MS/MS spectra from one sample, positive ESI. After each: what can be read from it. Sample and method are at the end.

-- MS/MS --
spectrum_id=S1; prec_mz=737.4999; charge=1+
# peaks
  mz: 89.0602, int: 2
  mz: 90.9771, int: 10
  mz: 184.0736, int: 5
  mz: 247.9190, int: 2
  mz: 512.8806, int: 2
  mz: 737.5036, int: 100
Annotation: No annotation. Retention time: 50.7 min.

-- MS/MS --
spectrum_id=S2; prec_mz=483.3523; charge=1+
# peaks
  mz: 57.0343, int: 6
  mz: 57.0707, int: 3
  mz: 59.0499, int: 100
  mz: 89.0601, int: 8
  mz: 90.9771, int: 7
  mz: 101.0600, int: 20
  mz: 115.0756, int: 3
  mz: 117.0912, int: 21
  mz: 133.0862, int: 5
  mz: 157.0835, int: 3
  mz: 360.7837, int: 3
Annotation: PPG (8), CC(O)COC(C)COC(C)COC(C)COC(C)COC(C)COC(C)COC(C)CO or a close isomer (C24H50O9, [M+H]+). Likely class: Organooxygen compounds. Retention time: 50.7 min.
Structure candidates for C24H50O9 [M+H]+, most likely first: PPG (8), CC(O)COC(C)COC(C)COC(C)COC(C)COC(C)COC(C)COC(C)CO, p=43% | something else, p=57%
Peak assignments: 133.0862 C6H13O3+ | 117.0912 C6H13O2+ | 101.0600 C5H9O2+ | 89.0601 C4H9O2+ | 59.0499 C3H7O+ | 57.0343 C3H5O+

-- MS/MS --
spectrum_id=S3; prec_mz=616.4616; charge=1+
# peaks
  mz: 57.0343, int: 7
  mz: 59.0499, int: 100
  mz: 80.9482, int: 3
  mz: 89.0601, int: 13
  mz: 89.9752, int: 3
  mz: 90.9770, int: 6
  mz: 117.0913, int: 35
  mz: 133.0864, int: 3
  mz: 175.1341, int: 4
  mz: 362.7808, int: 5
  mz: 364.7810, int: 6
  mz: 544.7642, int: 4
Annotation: PPG (10), CC(O)COC(C)COC(C)COC(C)COC(C)COC(C)COC(C)COC(C)COC(C)COC(C)CO or a close isomer (C30H62O11, [M+NH4]+). Likely class: Organooxygen compounds. Retention time: 50.7 min.
Structure candidates for C30H62O11 [M+NH4]+, most likely first: PPG (10), CC(O)COC(C)COC(C)COC(C)COC(C)COC(C)COC(C)COC(C)COC(C)COC(C)CO, p=39% | CC(O)COC(C)COC(C)COC(C)COC(C)COCC(C)OCC(C)OCC(C)OCC(C)OCC(C)O, p=6% | something else, p=55%
Peak assignments: 175.1341 C9H19O3+ | 117.0913 C6H13O2+ | 89.0601 C4H9O2+ | 59.0499 C3H7O+ | 57.0343 C3H5O+

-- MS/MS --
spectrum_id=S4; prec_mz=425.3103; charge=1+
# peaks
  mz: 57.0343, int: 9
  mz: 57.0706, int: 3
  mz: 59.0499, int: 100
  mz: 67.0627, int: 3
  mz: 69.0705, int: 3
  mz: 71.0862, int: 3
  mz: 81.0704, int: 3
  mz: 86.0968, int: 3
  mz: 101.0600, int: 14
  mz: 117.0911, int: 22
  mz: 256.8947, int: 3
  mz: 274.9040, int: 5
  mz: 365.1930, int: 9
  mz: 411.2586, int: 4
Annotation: PPG (7), CC(O)COC(C)COC(C)COC(C)COC(C)COC(C)COC(C)CO or a close isomer (C21H44O8, [M+H]+). Likely class: Organooxygen compounds. Retention time: 50.8 min.
Structure candidates for C21H44O8 [M+H]+, most likely first: PPG (7), CC(O)COC(C)COC(C)COC(C)COC(C)COC(C)COC(C)CO, p=48% | something else, p=52%
Peak assignments: 117.0911 C6H13O2+ | 101.0600 C5H9O2+ | 59.0499 C3H7O+ | 57.0343 C3H5O+

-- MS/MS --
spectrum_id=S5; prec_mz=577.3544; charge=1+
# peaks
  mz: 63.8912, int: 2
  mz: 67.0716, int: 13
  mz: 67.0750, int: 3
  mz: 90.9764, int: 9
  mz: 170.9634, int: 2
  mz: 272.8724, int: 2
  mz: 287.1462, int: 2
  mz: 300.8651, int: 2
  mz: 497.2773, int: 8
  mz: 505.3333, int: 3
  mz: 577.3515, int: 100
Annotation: No confident match or formula. Retention time: 50.8 min.

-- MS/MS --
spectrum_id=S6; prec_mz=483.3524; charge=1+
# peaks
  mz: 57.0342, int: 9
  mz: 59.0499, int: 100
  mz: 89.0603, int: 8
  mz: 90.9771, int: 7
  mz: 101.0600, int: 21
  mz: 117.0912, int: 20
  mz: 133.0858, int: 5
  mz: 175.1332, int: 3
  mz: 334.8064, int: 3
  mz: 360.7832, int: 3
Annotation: PPG (8), CC(O)COC(C)COC(C)COC(C)COC(C)COC(C)COC(C)COC(C)CO or a close isomer (C24H50O9, [M+H]+). Likely class: Organooxygen compounds. Retention time: 50.8 min.
Structure candidates for C24H50O9 [M+H]+, most likely first: PPG (8), CC(O)COC(C)COC(C)COC(C)COC(C)COC(C)COC(C)COC(C)CO, p=43% | something else, p=57%
Peak assignments: 133.0858 C6H13O3+ | 117.0912 C6H13O2+ | 101.0600 C5H9O2+ | 89.0603 C4H9O2+ | 59.0499 C3H7O+ | 57.0342 C3H5O+

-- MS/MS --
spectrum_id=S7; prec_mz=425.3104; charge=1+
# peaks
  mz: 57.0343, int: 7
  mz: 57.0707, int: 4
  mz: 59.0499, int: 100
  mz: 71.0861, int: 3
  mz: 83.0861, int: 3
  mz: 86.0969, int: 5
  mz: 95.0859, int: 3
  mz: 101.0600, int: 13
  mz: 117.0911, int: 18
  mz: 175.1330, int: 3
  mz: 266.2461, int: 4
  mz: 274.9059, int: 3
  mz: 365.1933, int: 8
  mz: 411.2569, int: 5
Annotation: PPG (7), CC(O)COC(C)COC(C)COC(C)COC(C)COC(C)COC(C)CO or a close isomer (C21H44O8, [M+H]+). Likely class: Organooxygen compounds. Retention time: 50.9 min.
Structure candidates for C21H44O8 [M+H]+, most likely first: PPG (7), CC(O)COC(C)COC(C)COC(C)COC(C)COC(C)COC(C)CO, p=48% | something else, p=52%
Peak assignments: 117.0911 C6H13O2+ | 101.0600 C5H9O2+ | 59.0499 C3H7O+ | 57.0707 C4H9+ | 57.0343 C3H5O+

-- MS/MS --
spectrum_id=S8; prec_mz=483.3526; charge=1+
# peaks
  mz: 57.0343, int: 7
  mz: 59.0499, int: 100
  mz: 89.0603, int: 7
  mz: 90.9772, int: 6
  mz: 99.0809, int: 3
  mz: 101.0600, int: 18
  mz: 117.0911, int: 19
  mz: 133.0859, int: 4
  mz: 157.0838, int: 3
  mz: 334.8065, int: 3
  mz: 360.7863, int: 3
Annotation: PPG (8), CC(O)COC(C)COC(C)COC(C)COC(C)COC(C)COC(C)COC(C)CO or a close isomer (C24H50O9, [M+H]+). Likely class: Organooxygen compounds. Retention time: 50.9 min.
Structure candidates for C24H50O9 [M+H]+, most likely first: PPG (8), CC(O)COC(C)COC(C)COC(C)COC(C)COC(C)COC(C)COC(C)CO, p=43% | something else, p=57%
Peak assignments: 117.0911 C6H13O2+ | 101.0600 C5H9O2+ | 89.0603 C4H9O2+ | 59.0499 C3H7O+ | 57.0343 C3H5O+

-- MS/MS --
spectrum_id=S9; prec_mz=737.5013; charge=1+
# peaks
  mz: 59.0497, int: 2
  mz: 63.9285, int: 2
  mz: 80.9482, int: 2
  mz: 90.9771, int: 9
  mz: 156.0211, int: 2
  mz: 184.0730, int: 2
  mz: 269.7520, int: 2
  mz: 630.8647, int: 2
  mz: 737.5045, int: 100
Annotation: Unassigned. Retention time: 51.0 min.

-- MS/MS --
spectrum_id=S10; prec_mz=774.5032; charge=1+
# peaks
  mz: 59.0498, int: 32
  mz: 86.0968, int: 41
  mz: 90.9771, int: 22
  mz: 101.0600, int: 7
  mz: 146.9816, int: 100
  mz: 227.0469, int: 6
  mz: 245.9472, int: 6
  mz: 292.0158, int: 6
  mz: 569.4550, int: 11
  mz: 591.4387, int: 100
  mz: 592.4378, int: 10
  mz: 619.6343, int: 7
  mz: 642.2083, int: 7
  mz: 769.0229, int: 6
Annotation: Likely formula C42H74NO8P ([M+Na]+, ion C42H74NNaO8P+). Likely class: Glycerophospholipids. Retention time: 51.0 min.
Peak assignments: 146.9816 C2H5NaO4P+ | 101.0600 C5H9O2+ | 86.0968 C5H12N+ | 59.0498 C3H7O+

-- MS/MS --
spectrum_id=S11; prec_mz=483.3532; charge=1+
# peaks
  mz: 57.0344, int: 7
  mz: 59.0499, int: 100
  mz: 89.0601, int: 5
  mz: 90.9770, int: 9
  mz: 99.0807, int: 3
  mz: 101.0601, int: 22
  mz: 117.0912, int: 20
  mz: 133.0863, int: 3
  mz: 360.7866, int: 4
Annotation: PPG (8), CC(O)COC(C)COC(C)COC(C)COC(C)COC(C)COC(C)COC(C)CO or a close isomer (C24H50O9, [M+H]+). Likely class: Organooxygen compounds. Retention time: 51.0 min.
Structure candidates for C24H50O9 [M+H]+, most likely first: PPG (8), CC(O)COC(C)COC(C)COC(C)COC(C)COC(C)COC(C)COC(C)CO, p=44% | something else, p=56%
Peak assignments: 117.0912 C6H13O2+ | 101.0601 C5H9O2+ | 89.0601 C4H9O2+ | 59.0499 C3H7O+ | 57.0344 C3H5O+

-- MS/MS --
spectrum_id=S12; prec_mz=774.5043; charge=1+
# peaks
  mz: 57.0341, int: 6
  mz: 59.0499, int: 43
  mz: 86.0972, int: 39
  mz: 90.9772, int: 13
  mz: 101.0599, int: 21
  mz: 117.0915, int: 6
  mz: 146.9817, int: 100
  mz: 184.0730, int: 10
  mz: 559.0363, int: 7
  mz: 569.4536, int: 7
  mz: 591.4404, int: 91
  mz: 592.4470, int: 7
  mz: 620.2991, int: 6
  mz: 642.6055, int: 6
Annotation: Likely formula C42H74NO8P ([M+Na]+, ion C42H74NNaO8P+). Likely class: Glycerophospholipids. Retention time: 51.1 min.
Peak assignments: 592.4470 C33H64NNaO4P+ | 146.9817 C2H5NaO4P+ | 117.0915 C6H13O2+ | 101.0599 C5H9O2+ | 86.0972 C5H12N+ | 59.0499 C3H7O+ | 57.0341 C3H5O+

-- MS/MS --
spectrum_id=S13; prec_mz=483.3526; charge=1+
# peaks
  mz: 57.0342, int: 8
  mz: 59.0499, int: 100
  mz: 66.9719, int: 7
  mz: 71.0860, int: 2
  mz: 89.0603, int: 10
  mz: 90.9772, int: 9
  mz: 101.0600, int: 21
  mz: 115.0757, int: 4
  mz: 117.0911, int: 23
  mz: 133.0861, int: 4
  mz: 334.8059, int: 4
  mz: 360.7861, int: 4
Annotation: PPG (8), CC(O)COC(C)COC(C)COC(C)COC(C)COC(C)COC(C)COC(C)CO or a close isomer (C24H50O9, [M+H]+). Likely class: Organooxygen compounds. Retention time: 51.1 min.
Structure candidates for C24H50O9 [M+H]+, most likely first: PPG (8), CC(O)COC(C)COC(C)COC(C)COC(C)COC(C)COC(C)COC(C)CO, p=43% | something else, p=57%
Peak assignments: 117.0911 C6H13O2+ | 101.0600 C5H9O2+ | 89.0603 C4H9O2+ | 59.0499 C3H7O+ | 57.0342 C3H5O+

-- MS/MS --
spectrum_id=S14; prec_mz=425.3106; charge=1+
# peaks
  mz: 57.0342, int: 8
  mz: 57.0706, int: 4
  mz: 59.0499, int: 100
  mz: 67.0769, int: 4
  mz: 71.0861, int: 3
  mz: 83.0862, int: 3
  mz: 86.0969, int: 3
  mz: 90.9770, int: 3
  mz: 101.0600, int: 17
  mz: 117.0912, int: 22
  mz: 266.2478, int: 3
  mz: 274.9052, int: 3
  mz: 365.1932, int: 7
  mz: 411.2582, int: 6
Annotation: PPG (7), CC(O)COC(C)COC(C)COC(C)COC(C)COC(C)COC(C)CO or a close isomer (C21H44O8, [M+H]+). Likely class: Organooxygen compounds. Retention time: 51.1 min.
Structure candidates for C21H44O8 [M+H]+, most likely first: PPG (7), CC(O)COC(C)COC(C)COC(C)COC(C)COC(C)COC(C)CO, p=48% | something else, p=52%
Peak assignments: 117.0912 C6H13O2+ | 101.0600 C5H9O2+ | 59.0499 C3H7O+ | 57.0342 C3H5O+

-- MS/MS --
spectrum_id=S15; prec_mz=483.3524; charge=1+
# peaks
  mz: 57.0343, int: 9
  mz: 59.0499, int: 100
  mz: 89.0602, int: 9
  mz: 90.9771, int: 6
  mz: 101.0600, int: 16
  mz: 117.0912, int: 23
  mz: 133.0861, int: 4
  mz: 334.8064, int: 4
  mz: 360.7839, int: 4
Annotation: PPG (8), CC(O)COC(C)COC(C)COC(C)COC(C)COC(C)COC(C)COC(C)CO or a close isomer (C24H50O9, [M+H]+). Likely class: Organooxygen compounds. Retention time: 51.2 min.
Structure candidates for C24H50O9 [M+H]+, most likely first: PPG (8), CC(O)COC(C)COC(C)COC(C)COC(C)COC(C)COC(C)COC(C)CO, p=43% | something else, p=57%
Peak assignments: 117.0912 C6H13O2+ | 101.0600 C5H9O2+ | 89.0602 C4H9O2+ | 59.0499 C3H7O+ | 57.0343 C3H5O+

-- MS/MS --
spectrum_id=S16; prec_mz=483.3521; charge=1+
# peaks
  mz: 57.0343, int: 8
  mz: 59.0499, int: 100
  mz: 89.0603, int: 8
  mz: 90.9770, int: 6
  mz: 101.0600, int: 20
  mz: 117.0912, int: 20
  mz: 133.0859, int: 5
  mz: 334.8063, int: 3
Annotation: PPG (8), CC(O)COC(C)COC(C)COC(C)COC(C)COC(C)COC(C)COC(C)CO or a close isomer (C24H50O9, [M+H]+). Likely class: Organooxygen compounds. Retention time: 51.3 min.
Structure candidates for C24H50O9 [M+H]+, most likely first: PPG (8), CC(O)COC(C)COC(C)COC(C)COC(C)COC(C)COC(C)COC(C)CO, p=44% | something else, p=56%
Peak assignments: 133.0859 C6H13O3+ | 117.0912 C6H13O2+ | 101.0600 C5H9O2+ | 89.0603 C4H9O2+ | 59.0499 C3H7O+ | 57.0343 C3H5O+

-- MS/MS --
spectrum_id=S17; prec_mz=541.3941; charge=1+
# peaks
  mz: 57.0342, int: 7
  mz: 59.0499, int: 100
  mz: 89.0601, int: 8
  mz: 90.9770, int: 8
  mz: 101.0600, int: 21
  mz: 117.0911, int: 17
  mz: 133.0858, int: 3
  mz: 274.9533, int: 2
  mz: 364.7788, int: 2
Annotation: PPG (9), CC(O)COC(C)COC(C)COC(C)COC(C)COC(C)COC(C)COC(C)COC(C)CO or a close isomer (C27H56O10, [M+H]+). Likely class: Organooxygen compounds. Retention time: 51.3 min.
Structure candidates for C27H56O10 [M+H]+, most likely first: PPG (9), CC(O)COC(C)COC(C)COC(C)COC(C)COC(C)COC(C)COC(C)COC(C)CO, p=46% | something else, p=54%
Peak assignments: 117.0911 C6H13O2+ | 101.0600 C5H9O2+ | 89.0601 C4H9O2+ | 59.0499 C3H7O+ | 57.0342 C3H5O+

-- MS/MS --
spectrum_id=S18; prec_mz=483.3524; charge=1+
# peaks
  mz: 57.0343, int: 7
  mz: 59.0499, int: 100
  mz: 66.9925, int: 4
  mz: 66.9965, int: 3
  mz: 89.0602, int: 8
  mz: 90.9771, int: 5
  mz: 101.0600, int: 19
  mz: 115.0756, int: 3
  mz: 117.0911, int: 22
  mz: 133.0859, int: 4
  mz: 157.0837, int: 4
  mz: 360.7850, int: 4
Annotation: PPG (8), CC(O)COC(C)COC(C)COC(C)COC(C)COC(C)COC(C)COC(C)CO or a close isomer (C24H50O9, [M+H]+). Likely class: Organooxygen compounds. Retention time: 51.4 min.
Structure candidates for C24H50O9 [M+H]+, most likely first: PPG (8), CC(O)COC(C)COC(C)COC(C)COC(C)COC(C)COC(C)COC(C)CO, p=43% | something else, p=57%
Peak assignments: 117.0911 C6H13O2+ | 101.0600 C5H9O2+ | 89.0602 C4H9O2+ | 59.0499 C3H7O+ | 57.0343 C3H5O+

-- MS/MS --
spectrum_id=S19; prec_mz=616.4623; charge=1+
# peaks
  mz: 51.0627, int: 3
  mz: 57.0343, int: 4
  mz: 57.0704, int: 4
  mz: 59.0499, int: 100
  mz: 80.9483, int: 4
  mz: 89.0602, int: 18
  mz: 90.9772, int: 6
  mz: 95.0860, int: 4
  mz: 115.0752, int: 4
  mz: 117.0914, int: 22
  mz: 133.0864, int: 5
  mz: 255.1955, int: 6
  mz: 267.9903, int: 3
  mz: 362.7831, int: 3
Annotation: PPG (10), CC(O)COC(C)COC(C)COC(C)COC(C)COC(C)COC(C)COC(C)COC(C)COC(C)CO or a close isomer (C30H62O11, [M+NH4]+). Likely class: Organooxygen compounds. Retention time: 51.5 min.
Structure candidates for C30H62O11 [M+NH4]+, most likely first: PPG (10), CC(O)COC(C)COC(C)COC(C)COC(C)COC(C)COC(C)COC(C)COC(C)COC(C)CO, p=29% | something else, p=71%
Peak assignments: 255.1955 C15H27O3+ | 133.0864 C6H13O3+ | 117.0914 C6H13O2+ | 89.0602 C4H9O2+ | 59.0499 C3H7O+ | 57.0343 C3H5O+

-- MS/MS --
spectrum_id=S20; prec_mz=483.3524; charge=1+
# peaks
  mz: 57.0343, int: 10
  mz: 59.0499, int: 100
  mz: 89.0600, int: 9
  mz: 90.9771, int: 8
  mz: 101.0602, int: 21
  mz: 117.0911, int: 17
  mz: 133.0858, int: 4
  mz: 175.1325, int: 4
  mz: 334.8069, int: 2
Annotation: PPG (8), CC(O)COC(C)COC(C)COC(C)COC(C)COC(C)COC(C)COC(C)CO or a close isomer (C24H50O9, [M+H]+). Likely class: Organooxygen compounds. Retention time: 51.5 min.
Structure candidates for C24H50O9 [M+H]+, most likely first: PPG (8), CC(O)COC(C)COC(C)COC(C)COC(C)COC(C)COC(C)COC(C)CO, p=43% | something else, p=57%
Peak assignments: 133.0858 C6H13O3+ | 117.0911 C6H13O2+ | 101.0602 C5H9O2+ | 89.0600 C4H9O2+ | 59.0499 C3H7O+ | 57.0343 C3H5O+

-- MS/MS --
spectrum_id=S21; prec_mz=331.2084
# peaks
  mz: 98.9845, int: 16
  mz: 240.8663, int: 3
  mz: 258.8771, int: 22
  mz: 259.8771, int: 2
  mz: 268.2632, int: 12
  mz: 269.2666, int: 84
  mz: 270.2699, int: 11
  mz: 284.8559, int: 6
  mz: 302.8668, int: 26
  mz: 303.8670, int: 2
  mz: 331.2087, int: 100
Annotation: Unknown. Retention time: 51.6 min.

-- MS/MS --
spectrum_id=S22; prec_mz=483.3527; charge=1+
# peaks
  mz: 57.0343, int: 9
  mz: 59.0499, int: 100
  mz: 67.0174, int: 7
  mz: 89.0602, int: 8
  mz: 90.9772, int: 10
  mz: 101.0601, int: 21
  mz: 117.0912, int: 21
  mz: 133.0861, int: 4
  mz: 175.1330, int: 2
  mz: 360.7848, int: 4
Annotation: PPG (8), CC(O)COC(C)COC(C)COC(C)COC(C)COC(C)COC(C)COC(C)CO or a close isomer (C24H50O9, [M+H]+). Likely class: Organooxygen compounds. Retention time: 51.6 min.
Structure candidates for C24H50O9 [M+H]+, most likely first: PPG (8), CC(O)COC(C)COC(C)COC(C)COC(C)COC(C)COC(C)COC(C)CO, p=43% | something else, p=57%
Peak assignments: 133.0861 C6H13O3+ | 117.0912 C6H13O2+ | 101.0601 C5H9O2+ | 89.0602 C4H9O2+ | 67.0174 C4H3O+ | 59.0499 C3H7O+ | 57.0343 C3H5O+

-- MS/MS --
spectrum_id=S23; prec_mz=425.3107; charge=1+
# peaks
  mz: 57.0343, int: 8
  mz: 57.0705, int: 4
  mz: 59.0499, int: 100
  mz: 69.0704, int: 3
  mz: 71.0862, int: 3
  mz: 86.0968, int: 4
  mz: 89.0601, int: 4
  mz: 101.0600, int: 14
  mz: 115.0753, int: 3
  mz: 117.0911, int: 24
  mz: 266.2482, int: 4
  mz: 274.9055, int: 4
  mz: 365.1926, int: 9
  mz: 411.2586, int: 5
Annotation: PPG (7), CC(O)COC(C)COC(C)COC(C)COC(C)COC(C)COC(C)CO or a close isomer (C21H44O8, [M+H]+). Likely class: Organooxygen compounds. Retention time: 51.6 min.
Structure candidates for C21H44O8 [M+H]+, most likely first: PPG (7), CC(O)COC(C)COC(C)COC(C)COC(C)COC(C)COC(C)CO, p=48% | something else, p=52%
Peak assignments: 117.0911 C6H13O2+ | 101.0600 C5H9O2+ | 59.0499 C3H7O+ | 57.0343 C3H5O+

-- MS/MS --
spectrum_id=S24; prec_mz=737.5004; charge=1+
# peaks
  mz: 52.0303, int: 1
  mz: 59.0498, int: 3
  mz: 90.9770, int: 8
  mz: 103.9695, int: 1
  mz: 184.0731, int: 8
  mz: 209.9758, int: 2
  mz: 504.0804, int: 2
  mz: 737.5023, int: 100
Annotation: Unknown. Retention time: 51.7 min.

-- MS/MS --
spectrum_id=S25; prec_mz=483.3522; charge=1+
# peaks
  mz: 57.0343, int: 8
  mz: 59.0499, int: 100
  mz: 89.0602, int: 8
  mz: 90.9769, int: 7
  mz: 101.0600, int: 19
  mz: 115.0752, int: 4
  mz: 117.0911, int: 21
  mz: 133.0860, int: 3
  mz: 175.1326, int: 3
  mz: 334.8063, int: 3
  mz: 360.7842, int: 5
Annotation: PPG (8), CC(O)COC(C)COC(C)COC(C)COC(C)COC(C)COC(C)COC(C)CO or a close isomer (C24H50O9, [M+H]+). Likely class: Organooxygen compounds. Retention time: 51.7 min.
Structure candidates for C24H50O9 [M+H]+, most likely first: PPG (8), CC(O)COC(C)COC(C)COC(C)COC(C)COC(C)COC(C)COC(C)CO, p=43% | something else, p=57%
Peak assignments: 117.0911 C6H13O2+ | 115.0752 C6H11O2+ | 101.0600 C5H9O2+ | 89.0602 C4H9O2+ | 59.0499 C3H7O+ | 57.0343 C3H5O+

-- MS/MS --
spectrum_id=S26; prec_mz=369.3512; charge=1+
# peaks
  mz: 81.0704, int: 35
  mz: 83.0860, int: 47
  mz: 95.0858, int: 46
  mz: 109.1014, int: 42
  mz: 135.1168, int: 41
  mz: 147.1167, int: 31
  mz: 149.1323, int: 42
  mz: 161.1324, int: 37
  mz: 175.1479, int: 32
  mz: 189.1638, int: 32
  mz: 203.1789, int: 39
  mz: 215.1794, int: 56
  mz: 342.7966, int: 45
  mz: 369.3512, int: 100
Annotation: Ion formula C27H45+; adduct and structure open. Likely class: Steroids and steroid derivatives. Retention time: 51.8 min.
Structure candidates, most likely first: Cholesterol, CC(C)CCCC(C)C1CCC2C3CC=C4CC(O)CCC4(C)C3CCC12C as [M+H-H2O]+, p=12% | CCCCCCC(C)C1CCC2C3CC=C4CC(O)CCC4(C)C3CCC12C as [M+H-H2O]+, p=9% | 5beta-cholestane-3alpha,7alpha-diol, CC(C)CCCC(C)C1CCC2C3C(O)CC4CC(O)CCC4(C)C3CCC12C as [M+H-2H2O]+, p=9% | 5-beta-cholestan-3-beta,6-beta-diol, CC(C)CCCC(C)C1CCC2C3CC(O)C4CC(O)CCC4(C)C3CCC12C as [M+H-2H2O]+, p=5% | CC(CCC(C)(C)C)C1CCC2C3CC=C4CC(O)CCC4(C)C3CCC12C as [M+H-H2O]+, p=5% | something else, p=60%
Peak assignments: 369.3512 precursor | 215.1794 C16H23+ | 189.1638 C14H21+ | 175.1479 C13H19+ | 161.1324 C12H17+ | 149.1323 C11H17+ | 147.1167 C11H15+ | 135.1168 C10H15+ | 109.1014 C8H13+ | 95.0858 C7H11+ | 83.0860 C6H11+ | 81.0704 C6H9+

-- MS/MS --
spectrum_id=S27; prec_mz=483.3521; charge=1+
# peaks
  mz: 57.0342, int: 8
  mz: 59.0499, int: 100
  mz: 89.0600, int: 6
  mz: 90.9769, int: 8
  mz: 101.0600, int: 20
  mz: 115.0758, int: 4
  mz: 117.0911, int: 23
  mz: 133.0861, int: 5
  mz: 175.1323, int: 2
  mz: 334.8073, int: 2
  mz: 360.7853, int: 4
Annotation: PPG (8), CC(O)COC(C)COC(C)COC(C)COC(C)COC(C)COC(C)COC(C)CO or a close isomer (C24H50O9, [M+H]+). Likely class: Organooxygen compounds. Retention time: 51.8 min.
Structure candidates for C24H50O9 [M+H]+, most likely first: PPG (8), CC(O)COC(C)COC(C)COC(C)COC(C)COC(C)COC(C)COC(C)CO, p=44% | something else, p=56%
Peak assignments: 133.0861 C6H13O3+ | 117.0911 C6H13O2+ | 115.0758 C6H11O2+ | 101.0600 C5H9O2+ | 89.0600 C4H9O2+ | 59.0499 C3H7O+ | 57.0342 C3H5O+

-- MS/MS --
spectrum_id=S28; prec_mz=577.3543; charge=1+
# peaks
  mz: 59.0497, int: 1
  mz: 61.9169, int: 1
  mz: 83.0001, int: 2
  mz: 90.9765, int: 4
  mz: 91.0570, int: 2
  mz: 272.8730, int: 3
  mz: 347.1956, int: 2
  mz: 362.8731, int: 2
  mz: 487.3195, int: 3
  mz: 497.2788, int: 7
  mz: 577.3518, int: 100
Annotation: No confident match or formula. Retention time: 51.9 min.

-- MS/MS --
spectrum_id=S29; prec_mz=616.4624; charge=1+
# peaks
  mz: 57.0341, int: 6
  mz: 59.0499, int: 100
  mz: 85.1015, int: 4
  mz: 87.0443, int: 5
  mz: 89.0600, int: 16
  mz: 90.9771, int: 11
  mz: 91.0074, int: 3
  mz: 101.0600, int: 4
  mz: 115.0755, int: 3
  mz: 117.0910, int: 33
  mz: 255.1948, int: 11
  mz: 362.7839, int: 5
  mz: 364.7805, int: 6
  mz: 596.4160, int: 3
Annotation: PPG (10), CC(O)COC(C)COC(C)COC(C)COC(C)COC(C)COC(C)COC(C)COC(C)COC(C)CO or a close isomer (C30H62O11, [M+NH4]+). Likely class: Organooxygen compounds. Retention time: 51.9 min.
Structure candidates for C30H62O11 [M+NH4]+, most likely first: PPG (10), CC(O)COC(C)COC(C)COC(C)COC(C)COC(C)COC(C)COC(C)COC(C)COC(C)CO, p=29% | something else, p=71%
Peak assignments: 117.0910 C6H13O2+ | 89.0600 C4H9O2+ | 87.0443 C4H7O2+ | 85.1015 C6H13+ | 59.0499 C3H7O+ | 57.0341 C3H5O+

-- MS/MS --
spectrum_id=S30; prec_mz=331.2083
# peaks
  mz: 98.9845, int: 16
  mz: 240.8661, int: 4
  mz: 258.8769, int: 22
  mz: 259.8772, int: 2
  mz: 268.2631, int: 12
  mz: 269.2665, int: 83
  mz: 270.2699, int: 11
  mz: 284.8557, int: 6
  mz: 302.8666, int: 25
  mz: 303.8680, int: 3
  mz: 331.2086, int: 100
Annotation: Unknown. Retention time: 51.9 min.

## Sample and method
Organism: Bathymodiolus gladius
Instrument: Q Exactive
Preparation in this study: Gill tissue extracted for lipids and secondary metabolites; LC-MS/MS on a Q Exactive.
Material: gill tissue
Dataset: Bathymodiolus comp
Keywords: metabolomics
Repository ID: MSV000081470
